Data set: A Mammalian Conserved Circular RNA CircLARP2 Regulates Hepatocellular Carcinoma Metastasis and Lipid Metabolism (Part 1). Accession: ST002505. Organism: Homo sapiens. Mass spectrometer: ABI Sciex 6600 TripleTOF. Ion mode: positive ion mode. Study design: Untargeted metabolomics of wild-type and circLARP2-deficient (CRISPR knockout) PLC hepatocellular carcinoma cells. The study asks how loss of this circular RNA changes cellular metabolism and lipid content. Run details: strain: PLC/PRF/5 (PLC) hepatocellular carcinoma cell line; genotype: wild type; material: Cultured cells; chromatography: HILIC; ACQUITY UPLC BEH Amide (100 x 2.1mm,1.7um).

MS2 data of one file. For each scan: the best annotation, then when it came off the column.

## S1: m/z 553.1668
104.1072 0.169 (C5H14NO+)
236.9873 0.100
296.0659 1.000
Assignment: The ion is C16H40KN2O12P2+. This ion alone may not settle the call. It comes off at 372 s.

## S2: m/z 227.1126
44.0486 0.059 (C2H6N+)
83.0580 0.118
83.0656 0.059
93.0463 0.177
95.0578 0.059
95.0687 0.059
110.0702 1.000 (C5H8N3+)
124.0858 0.404 (C6H10N3+)
136.0871 0.059 (C7H10N3+)
156.0670 0.177
156.0776 0.177
192.0770 0.059 (C9H10N3O2+)
Assignment: Ion C9H15N4O3+, likely [M+H]+ of C9H14N4O3; structure open. It comes off at 383 s.

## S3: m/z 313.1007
70.0633 0.250
138.0561 0.250 (C7H8NO2+)
152.0310 0.250 (C5H7NNaO3+)
166.0469 1.000 (C6H9NNaO3+)
167.0589 0.250
184.0509 0.500
202.0875 0.250
277.0802 0.250
295.0893 0.250 (C11H16N2NaO6+)
Assignment: Ion C11H18N2NaO7+, likely [M+Na]+ of C11H18N2O7; structure open. Likely class: Carboxylic acids and derivatives. This ion alone may not settle the call. It comes off at 377 s.

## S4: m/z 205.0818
41.0382 0.041 (C3H5+)
56.0499 0.052 (C3H6N+)
76.0386 0.042 (C2H6NO2+)
84.0444 1.000 (C4H6NO+)
130.0509 0.045 (C5H8NO3+)
142.0491 0.107 (C6H8NO3+)
Assignment: [M+H]+, C7H12N2O5, NC(CCC(=O)NCC(=O)O)C(=O)O, Glutamylglycine [level 2]. It comes off at 425 s.

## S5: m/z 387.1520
86.0961 0.071 (C5H12N+)
184.0741 1.000 (C5H15NO4P+)
Assignment: The ion is C13H28N2O9P+. It comes off at 404 s.
Possible structures for C13H27N2O9P [M+H]+ (probability): CC(=O)NC1C(OP(=O)([O-])OCC[N+](C)(C)C)OC(CO)C(O)C1O (in silico) 0.11 | none of these 0.89

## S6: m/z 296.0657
86.0948 0.263
104.1072 1.000 (C5H14NO+ choline)
Assignment: Glycero-3-phosphocholine, C[N+](C)(C)CCOP(=O)([O-])OCC(O)CO; C8H20NO6P, [M+K]+. No standard was run. It comes off at 380 s.
Possible structures for C8H20NO6P [M+K]+ (probability): Glycero-3-phosphocholine, C[N+](C)(C)CCOP(=O)([O-])OCC(O)CO 0.95 | none of these 0.05

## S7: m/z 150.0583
55.0528 0.500 (C4H7+)
56.0478 0.500
61.0113 1.000 (C2H5S+)
87.0243 0.500
Assignment: The ion is C5H12NO2S+. It comes off at 369 s.

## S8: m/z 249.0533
58.9954 0.161 (C2H3S+)
86.9849 0.069
88.0391 0.083 (C3H6NO2+)
100.0201 1.000 (C4H6NS+)
116.0173 0.593 (C4H6NOS+)
128.0202 0.080
144.0118 0.220 (C5H6NO2S+)
146.0289 0.171
157.0426 0.072 (C6H9N2OS+)
162.0227 0.197 (C5H8NO3S+)
203.0475 0.438 (C7H11N2O3S+)
Assignment: Ion C8H13N2O5S+, likely [M+H]+ of C8H12N2O5S; structure open. Likely class: Carboxylic acids and derivatives. It comes off at 378 s.
Possible structures for C8H12N2O5S [M+H]+ (probability): CC1(C(=O)O)NC(C(=O)NCC(=O)O)CS1 (in silico) 0.17 | O=C(O)CNC(=O)C1CSCC(C(=O)O)N1 (in silico) 0.03 | none of these 0.80

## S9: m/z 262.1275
60.0797 0.133 (C3H10N+)
72.0761 0.044
84.0367 0.044
84.0831 0.044
85.0276 1.000 (C4H5O2+)
86.0935 0.089
96.0454 0.044 (C5H6NO+)
101.0177 0.044
103.0361 0.133
103.0460 0.044
144.0981 0.089
184.9618 0.089
184.9751 0.089
Assignment: Fragments are those of a acylcarnitine. Mass fits CAR 4:1;O2, C11H19NO6, as [M+H]+. It comes off at 405 s.

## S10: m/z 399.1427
56.0489 0.042 (C3H6N+)
69.0346 0.042 (C4H5O+)
74.0206 0.042
74.0617 0.042
84.0445 0.042 (C4H6NO+)
97.0258 0.375
102.0514 0.228
136.0659 0.537
163.0425 0.042 (C6H11O3S+)
250.0958 1.000 (C7H16N5O3S+)
298.0934 0.063 (C14H12N5O3+)
298.1031 0.063
Assignment: Level 2: S-adenosyl-L-methionine | C15H22N6O5S | [M+H]+ | C[S+](CCC(N)C(=O)[O-])CC1OC(n2cnc3c(N)ncnc32)C(O)C1O. It comes off at 354 s.

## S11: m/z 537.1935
104.1072 0.119 (C5H14NO+)
221.0175 0.080
280.0921 1.000
Assignment: The ion is C16H40N2NaO12P2+. It comes off at 376 s.

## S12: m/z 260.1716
46.0661 0.170 (C2H8N+)
70.0646 1.000 (C4H8N+)
71.0609 0.170 (C3H7N2+)
81.0304 0.057
84.0792 0.057 (C5H10N+)
88.0841 0.227
112.0887 0.113
156.0670 0.170
172.1133 0.113
173.0880 0.170
173.0954 0.113
198.0826 0.170
215.1160 0.113
260.1707 0.170 (C10H22N5O3+ precursor)
Assignment: Ion C10H22N5O3+, likely [M+H]+ of C10H21N5O3; structure open. It comes off at 407 s.
Possible structures for C10H21N5O3 [M+H]+ (probability): CN(C)C(=N)NCCCC(N)C(=O)NCC(=O)O (in silico) 0.22 | none of these 0.78

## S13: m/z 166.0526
46.0317 0.084
56.0499 1.000 (C3H6N+)
57.0336 0.042 (C3H5O+)
65.0052 0.063 (CH5OS+)
74.0217 0.683
74.0592 0.063 (C3H8NO+)
75.0262 0.105
84.0457 0.063
102.0527 0.063
102.0598 0.042
149.0262 0.042 (C5H9O3S+)
Assignment: Ion formula probably C5H12NO3S+. This ion alone may not settle the call. It comes off at 363 s.

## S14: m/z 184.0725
45.0333 0.137 (C2H5O+)
56.0457 0.042
60.0776 0.063
60.0874 0.063
71.0692 0.398
80.9672 0.042
86.0961 0.779 (C5H12N+)
98.9858 0.439
104.1087 0.105
124.9986 1.000 (C2H6O4P+)
166.0636 0.084 (C5H13NO3P+)
Assignment: The ion is C5H15NO4P+. It comes off at 352 s.

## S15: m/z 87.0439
40.0246 0.048
41.0382 0.119 (C3H5+)
42.0371 0.048
42.0453 0.048
43.0176 0.307 (C2H3O+)
44.9985 0.306 (CHO2+)
45.0324 1.000 (C2H5O+)
Assignment: Ion C4H7O2+, likely [M+H]+ of C4H6O2; structure open. It comes off at 359 s.
Possible structures for C4H6O2 [M+H]+ (probability): beta-Butyrolactone, CC1CC(=O)O1 0.22 | Crotonic acid, CC=CC(=O)O 0.07 | CC(=O)C(C)=O 0.03 | Vinyl acetate, C=COC(C)=O 0.03 | none of these 0.65

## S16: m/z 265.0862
43.0176 0.114 (C2H3O+)
56.0489 0.766 (C3H6N+)
72.0451 0.114 (C3H6NO+)
81.0418 0.172
84.0470 0.114
88.0208 0.437 (C3H6NS+)
88.0367 0.228
98.0582 0.172
100.0779 0.114
122.0732 1.000
130.0509 0.229 (C5H8NO3+)
134.0229 0.857 (C7H4NO2+)
144.0441 0.286 (C9H6NO+)
144.0609 0.172
Assignment: Ion C9H17N2O5S+, likely [M+H]+ of C9H16N2O5S; structure open. It comes off at 396 s.
Possible structures for C9H16N2O5S [M+H]+ (probability): N-Acetylcystathionine, CC(=O)NC(CSCCC(N)C(=O)O)C(=O)O 0.28 | none of these 0.72

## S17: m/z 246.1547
44.0477 0.063
60.0548 0.157
70.0647 1.000 (C4H8N+)
72.0822 0.063
88.0750 0.063 (C4H10NO+)
97.0742 0.063
112.0830 0.125
115.0872 0.063 (C5H11N2O+)
116.0691 0.094
158.0891 0.125
158.1014 0.094
170.0788 0.063
175.1186 0.125 (C6H15N4O2+)
175.1317 0.094
Assignment: Ion C9H20N5O3+, likely [M+H]+ of C9H19N5O3; structure open. Likely class: Carboxylic acids and derivatives. It comes off at 423 s.
Possible structures for C9H19N5O3 [M+H]+ (probability): Arginylalanine, CC(NC(=O)C(N)CCCNC(=N)N)C(=O)O 0.42 | alanylarginine, CC(N)C(=O)NC(CCCN=C(N)N)C(=O)O 0.05 | none of these 0.53

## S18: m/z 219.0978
44.0485 0.231 (C2H6N+)
84.0443 1.000 (C4H6NO+)
90.0574 0.053
128.0743 0.071
156.0651 0.116 (C7H10NO3+)
Assignment: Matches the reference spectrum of Gamma-Glutamylalanine. Formula C8H14N2O5, ion [M+H]+, structure CC(NC(=O)CCC(N)C(=O)O)C(=O)O. It comes off at 411 s.

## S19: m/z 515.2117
104.1057 0.270 (C5H14NO+)
258.1100 1.000
Assignment: The ion is C16H41N2O12P2+. It comes off at 376 s.

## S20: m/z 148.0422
44.9796 0.156 (CHS+)
46.9979 0.346
74.0061 1.000 (C2H4NS+)
88.0210 0.073 (C3H6NS+)
102.0061 0.130
Assignment: Ion C5H10NO2S+, likely [M+H]+ of C5H9NO2S; structure open. Likely class: Carboxylic acids and derivatives. It comes off at 354 s.

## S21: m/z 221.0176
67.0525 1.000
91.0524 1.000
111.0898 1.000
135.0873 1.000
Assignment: The ion is C5H11NaO6P+. Possibly formed in the source. It comes off at 371 s.

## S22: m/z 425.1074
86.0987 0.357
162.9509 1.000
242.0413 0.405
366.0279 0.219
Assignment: The ion is C13H27KN2O9P+. This ion alone may not settle the call. It comes off at 404 s.

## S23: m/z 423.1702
84.0431 0.542
116.0372 0.183
126.0518 1.000
138.0464 0.274
138.0596 0.183
161.0532 0.183
185.0515 0.183
186.0335 0.183
186.0469 0.183
202.0938 0.183
203.0559 0.274
204.0884 0.274
220.0806 0.183 (C8H14NO6+)
220.0972 0.183 (C12H14NO3+)
Assignment: Ion formula probably C15H27N4O10+. It comes off at 422 s.
Possible structures for C15H26N4O10 [M+H]+ (probability): CC(=O)NC1C(NC(=O)CC(N)C(=O)NC(CO)C(=O)O)OC(CO)C(O)C1O (in silico) 0.08 | CC(=O)NC1C(NC(=O)CC(NC(=O)C(N)CO)C(=O)O)OC(CO)C(O)C1O (in silico) 0.03 | none of these 0.89

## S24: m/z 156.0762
56.0489 0.091 (C3H6N+)
68.0457 0.043
69.0416 0.071
81.0431 0.043
82.0532 0.097
83.0580 0.554
93.0437 0.252 (C5H5N2+)
95.0606 0.043 (C5H7N2+)
95.0674 0.043
96.0565 1.000 (C4H6N3+)
110.0717 0.493 (C5H8N3+)
138.0680 0.043
Assignment: Ion C6H10N3O2+, likely [M+H]+ of C6H9N3O2; structure open. It comes off at 352 s.
